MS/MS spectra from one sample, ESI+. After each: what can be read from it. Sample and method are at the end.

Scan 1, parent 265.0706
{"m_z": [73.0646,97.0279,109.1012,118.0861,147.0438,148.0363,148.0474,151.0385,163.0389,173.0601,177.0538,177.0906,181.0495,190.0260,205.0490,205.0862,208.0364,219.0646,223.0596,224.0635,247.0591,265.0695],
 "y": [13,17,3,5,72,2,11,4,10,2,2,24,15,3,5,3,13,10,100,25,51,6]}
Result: Ion C13H13O6+, likely [M+H]+ of C13H12O6; structure open. Confidence 0.95. tR 544 s.

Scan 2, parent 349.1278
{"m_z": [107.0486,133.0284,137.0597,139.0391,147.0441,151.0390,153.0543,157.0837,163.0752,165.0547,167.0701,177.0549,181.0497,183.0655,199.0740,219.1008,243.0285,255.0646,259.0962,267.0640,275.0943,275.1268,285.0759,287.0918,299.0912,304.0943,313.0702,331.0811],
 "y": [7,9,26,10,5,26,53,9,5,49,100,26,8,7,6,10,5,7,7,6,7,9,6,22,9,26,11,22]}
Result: Ion C18H21O7+, likely [M+H]+ of C18H20O7; structure open. Confidence 0.96. tR 547 s.

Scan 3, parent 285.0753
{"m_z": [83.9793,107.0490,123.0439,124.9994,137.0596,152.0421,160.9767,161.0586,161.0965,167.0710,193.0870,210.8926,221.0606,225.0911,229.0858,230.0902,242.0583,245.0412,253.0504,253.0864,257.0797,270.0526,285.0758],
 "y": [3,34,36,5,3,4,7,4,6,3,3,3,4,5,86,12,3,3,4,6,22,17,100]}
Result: Ion C16H13O5+, likely [M+H]+ of C16H12O5; structure open. Confidence 0.94. tR 539 s.

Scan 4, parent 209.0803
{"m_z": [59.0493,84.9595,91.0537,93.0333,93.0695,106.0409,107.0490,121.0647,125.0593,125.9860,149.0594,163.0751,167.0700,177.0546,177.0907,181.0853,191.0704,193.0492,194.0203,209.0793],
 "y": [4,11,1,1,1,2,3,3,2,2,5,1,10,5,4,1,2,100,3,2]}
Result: Ion formula C11H13O4+; adduct and structure open. Confidence 1.00. tR 528 s.

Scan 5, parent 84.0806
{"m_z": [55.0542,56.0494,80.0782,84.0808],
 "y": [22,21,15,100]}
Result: Fragments: 56.0494 C3H6N+, 55.0542 C4H7+. Ion C5H10N+, likely [M+H]+ of C5H9N; structure open. Confidence 0.90. tR 552 s.
Possible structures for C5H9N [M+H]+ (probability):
- 2-methyl-1-azabicyclo[1.1.1]pentane, CC1C2CN1C2 (0.37)
- 2-ethyl-3-methyl-2H-azirine, CCC1N=C1C (0.16)
- 1,2,3,6-Tetrahydropyridine, C1=CCNCC1 (0.10)
- 2-Methylbutyronitrile, CCC(C)C#N (0.06)
- not listed (0.31)

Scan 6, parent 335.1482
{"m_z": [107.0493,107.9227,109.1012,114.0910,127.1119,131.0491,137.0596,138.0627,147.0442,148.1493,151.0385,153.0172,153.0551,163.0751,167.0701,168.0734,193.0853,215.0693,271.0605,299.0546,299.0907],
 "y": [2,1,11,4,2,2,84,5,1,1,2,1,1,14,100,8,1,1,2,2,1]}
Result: Ion C18H23O6+, likely [M+H]+ of C18H22O6; structure open. Confidence 0.99. tR 545 s.
Possible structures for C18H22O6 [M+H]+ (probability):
- COc1cc(O)c(CC(O)Cc2ccc(O)c(OC)c2)c(OC)c1 (0.10)
- not listed (0.90)

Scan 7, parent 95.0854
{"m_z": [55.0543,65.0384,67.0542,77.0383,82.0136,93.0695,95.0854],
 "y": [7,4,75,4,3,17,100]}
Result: Ion formula C7H11+; adduct and structure open. Confidence 1.00. tR 554 s.

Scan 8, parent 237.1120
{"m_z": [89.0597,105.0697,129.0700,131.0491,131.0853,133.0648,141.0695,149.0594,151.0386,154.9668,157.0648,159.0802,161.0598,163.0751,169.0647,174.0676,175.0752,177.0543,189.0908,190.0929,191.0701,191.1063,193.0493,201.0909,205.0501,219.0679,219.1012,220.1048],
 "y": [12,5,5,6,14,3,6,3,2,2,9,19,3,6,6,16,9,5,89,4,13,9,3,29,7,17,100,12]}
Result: Ion C13H17O4+, likely [M+H]+ of C13H16O4; structure open. Confidence 0.98. tR 540 s.
Possible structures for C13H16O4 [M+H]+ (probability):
- COc1cc(C2OCC3COCC32)ccc1O (0.29)
- COc1cc(C23COCC2COC3)ccc1O (0.14)
- not listed (0.57)

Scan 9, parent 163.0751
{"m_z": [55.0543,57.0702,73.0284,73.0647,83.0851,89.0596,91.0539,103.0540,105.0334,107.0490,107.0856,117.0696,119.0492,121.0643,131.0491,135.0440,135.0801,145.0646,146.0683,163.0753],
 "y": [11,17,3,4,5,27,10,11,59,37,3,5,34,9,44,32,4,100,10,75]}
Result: Ion formula C10H11O2+; adduct and structure open. Confidence 1.00. tR 546 s.

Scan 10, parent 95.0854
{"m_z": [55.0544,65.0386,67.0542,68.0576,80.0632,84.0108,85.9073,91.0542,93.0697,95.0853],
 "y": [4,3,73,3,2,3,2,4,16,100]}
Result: Ion formula C7H11+; adduct and structure open. Confidence 1.00. tR 544 s.

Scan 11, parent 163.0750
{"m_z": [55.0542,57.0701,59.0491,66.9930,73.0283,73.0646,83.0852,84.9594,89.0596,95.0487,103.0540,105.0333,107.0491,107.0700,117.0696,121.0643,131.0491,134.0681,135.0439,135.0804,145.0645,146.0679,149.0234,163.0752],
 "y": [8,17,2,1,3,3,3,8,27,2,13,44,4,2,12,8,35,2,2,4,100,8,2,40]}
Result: Ion formula C10H11O2+; adduct and structure open. Confidence 1.00. tR 528 s.

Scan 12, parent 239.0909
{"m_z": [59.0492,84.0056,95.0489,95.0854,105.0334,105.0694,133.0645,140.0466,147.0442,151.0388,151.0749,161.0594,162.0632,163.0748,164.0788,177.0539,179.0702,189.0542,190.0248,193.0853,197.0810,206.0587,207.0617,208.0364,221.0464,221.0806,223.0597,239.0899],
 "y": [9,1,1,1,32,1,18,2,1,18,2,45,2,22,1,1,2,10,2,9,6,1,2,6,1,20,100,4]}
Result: Fragment formulas: 223.0597 C11H11O5+, 161.0594 C10H9O2+. Ion C12H15O5+, likely [M+H]+ of C12H14O5; structure open. Confidence 0.96. tR 551 s.

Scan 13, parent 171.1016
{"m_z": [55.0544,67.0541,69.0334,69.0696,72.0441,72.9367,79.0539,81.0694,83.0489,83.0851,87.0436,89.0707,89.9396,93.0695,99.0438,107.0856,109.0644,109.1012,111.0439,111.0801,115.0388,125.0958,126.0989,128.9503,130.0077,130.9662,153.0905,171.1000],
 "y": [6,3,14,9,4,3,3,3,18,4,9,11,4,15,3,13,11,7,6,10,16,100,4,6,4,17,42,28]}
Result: Ion C9H15O3+, likely [M+H]+ of C9H14O3; structure open. Confidence 0.90. tR 536 s.

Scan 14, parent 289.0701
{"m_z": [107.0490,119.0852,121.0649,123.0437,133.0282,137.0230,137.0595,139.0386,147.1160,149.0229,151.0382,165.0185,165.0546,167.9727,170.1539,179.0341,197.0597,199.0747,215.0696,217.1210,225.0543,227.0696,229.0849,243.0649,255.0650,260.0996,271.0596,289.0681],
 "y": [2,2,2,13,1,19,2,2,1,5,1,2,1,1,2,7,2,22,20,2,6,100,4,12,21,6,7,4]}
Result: Peaks explained: 227.0696 C14H11O3+, 215.0696 C13H11O3+, 199.0747 C13H11O2+. Ion C15H13O6+, likely [M+H]+ of C15H12O6; structure open. Confidence 1.00. tR 552 s.
Possible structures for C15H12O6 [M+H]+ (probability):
- Fustin, O=C1c2ccc(O)cc2OC(c2ccc(O)c(O)c2)C1O (0.44)
- phenoxy radical VI, O=C1c2ccc(O)cc2OC1C(OO)c1ccc(O)cc1 (0.08)
- O=C(c1ccc(O)cc1O)C1OOC1c1ccc(O)cc1 (0.03)
- agnestin A, CC1=Cc2oc3cccc(O)c3c(=O)c2C(C(=O)O)C1O (0.03)
- not listed (0.42)

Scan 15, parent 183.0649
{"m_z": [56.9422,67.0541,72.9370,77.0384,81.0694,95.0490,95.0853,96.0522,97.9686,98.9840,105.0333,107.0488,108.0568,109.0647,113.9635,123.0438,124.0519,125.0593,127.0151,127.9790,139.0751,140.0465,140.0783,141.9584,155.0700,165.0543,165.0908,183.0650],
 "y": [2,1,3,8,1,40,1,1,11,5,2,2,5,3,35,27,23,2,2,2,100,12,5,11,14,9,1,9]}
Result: Ion C9H11O4+, likely [M+H]+ of C9H10O4; structure open. Confidence 0.98. tR 538 s.

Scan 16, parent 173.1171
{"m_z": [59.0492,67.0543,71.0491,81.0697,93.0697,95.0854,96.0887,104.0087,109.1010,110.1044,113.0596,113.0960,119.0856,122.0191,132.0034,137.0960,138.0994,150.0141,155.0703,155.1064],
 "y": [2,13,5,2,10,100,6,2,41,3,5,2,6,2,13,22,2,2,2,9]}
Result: Ion C9H17O3+, likely [M+H]+ of C9H16O3; structure open. Confidence 0.97. tR 546 s.

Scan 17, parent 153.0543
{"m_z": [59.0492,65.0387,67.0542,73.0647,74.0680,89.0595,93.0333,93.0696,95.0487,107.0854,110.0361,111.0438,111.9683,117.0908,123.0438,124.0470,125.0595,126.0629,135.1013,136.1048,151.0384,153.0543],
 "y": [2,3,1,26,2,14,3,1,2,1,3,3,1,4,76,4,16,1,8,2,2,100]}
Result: Peaks explained: 125.0595 C7H9O2+, 123.0438 C7H7O2+, 93.0333 C6H5O+. Ion formula C8H9O3+; adduct and structure open. Confidence 1.00. tR 535 s.
Possible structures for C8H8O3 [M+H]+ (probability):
- Vanillin, COc1cc(C=O)ccc1O (0.09)
- 2-(methoxymethyl)cyclohexa-2,5-diene-1,4-dione, COCC1=CC(=O)C=CC1=O (0.09)
- 3,4-Methylenedioxyanisole, COc1ccc2c(c1)OCO2 (0.08)
- 4-Hydroxy-2-methoxybenzaldehyde, COc1cc(O)ccc1C=O (0.06)
- COc1cccc2c1OCO2 (0.04)
- not listed (0.64)

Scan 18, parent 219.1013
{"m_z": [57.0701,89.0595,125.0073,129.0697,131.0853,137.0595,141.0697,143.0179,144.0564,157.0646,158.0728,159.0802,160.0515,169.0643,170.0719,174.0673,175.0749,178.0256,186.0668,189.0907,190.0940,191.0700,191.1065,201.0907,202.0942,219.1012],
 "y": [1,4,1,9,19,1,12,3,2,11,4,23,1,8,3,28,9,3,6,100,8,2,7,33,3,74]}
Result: Ion formula C13H15O3+; adduct and structure open. Confidence 1.00. tR 540 s.

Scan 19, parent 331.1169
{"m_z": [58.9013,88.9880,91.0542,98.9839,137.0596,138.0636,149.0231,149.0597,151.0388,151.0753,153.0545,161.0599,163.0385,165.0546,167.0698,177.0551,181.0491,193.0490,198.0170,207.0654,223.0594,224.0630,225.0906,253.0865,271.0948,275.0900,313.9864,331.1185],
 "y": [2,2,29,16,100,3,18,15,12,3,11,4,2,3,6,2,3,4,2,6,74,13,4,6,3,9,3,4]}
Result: Ion C18H19O6+, likely [M+H]+ of C18H18O6; structure open. Confidence 0.93. tR 528 s.

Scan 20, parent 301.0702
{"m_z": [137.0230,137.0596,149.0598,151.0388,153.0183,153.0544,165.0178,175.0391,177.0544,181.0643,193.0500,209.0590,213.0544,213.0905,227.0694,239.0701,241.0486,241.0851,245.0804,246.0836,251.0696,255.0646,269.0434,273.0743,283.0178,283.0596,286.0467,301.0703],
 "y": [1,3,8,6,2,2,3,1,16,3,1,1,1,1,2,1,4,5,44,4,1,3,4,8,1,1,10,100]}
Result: Ion formula C16H13O6+; adduct and structure open. Confidence 1.00. tR 539 s.

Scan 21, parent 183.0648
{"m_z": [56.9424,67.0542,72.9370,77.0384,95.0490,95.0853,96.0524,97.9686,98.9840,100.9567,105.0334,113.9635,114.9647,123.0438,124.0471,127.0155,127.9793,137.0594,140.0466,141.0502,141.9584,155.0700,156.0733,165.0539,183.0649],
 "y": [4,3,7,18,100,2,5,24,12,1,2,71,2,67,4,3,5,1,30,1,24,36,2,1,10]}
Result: Ion C9H11O4+, likely [M+H]+ of C9H10O4; structure open. Class: Phenols. Confidence 0.99. tR 527 s.
Possible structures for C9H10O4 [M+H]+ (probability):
- Syringaldehyde, COc1cc(C=O)cc(OC)c1O (0.38)
- not listed (0.62)

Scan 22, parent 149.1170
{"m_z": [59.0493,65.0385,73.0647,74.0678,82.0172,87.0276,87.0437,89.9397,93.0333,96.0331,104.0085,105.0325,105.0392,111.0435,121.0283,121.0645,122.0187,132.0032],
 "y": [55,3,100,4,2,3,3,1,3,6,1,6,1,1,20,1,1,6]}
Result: Peaks explained: 73.0647 C4H9O+, 59.0493 C3H7O+. Ion C7H17O3+, likely [M+H]+ of C7H16O3; structure open. Class: Organooxygen compounds. Confidence 0.93. tR 528 s.
Possible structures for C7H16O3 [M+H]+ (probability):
- 1-(1-methoxypropan-2-yloxy)propan-2-ol, COCC(C)OCC(C)O (0.08)
- 2-(2-methoxypropoxy)propan-1-ol, COC(C)COC(C)CO (0.03)
- 1-(2-methoxypropoxy)propan-2-ol, COC(C)COCC(C)O (0.03)
- not listed (0.86)

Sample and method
The study covers: Aspergillaceae sp., Meruliaceae sp.
Mass spectrometer: Q Exactive Plus
Material: unwetted wood shavings
Extract: 50/50 methanol/water
Data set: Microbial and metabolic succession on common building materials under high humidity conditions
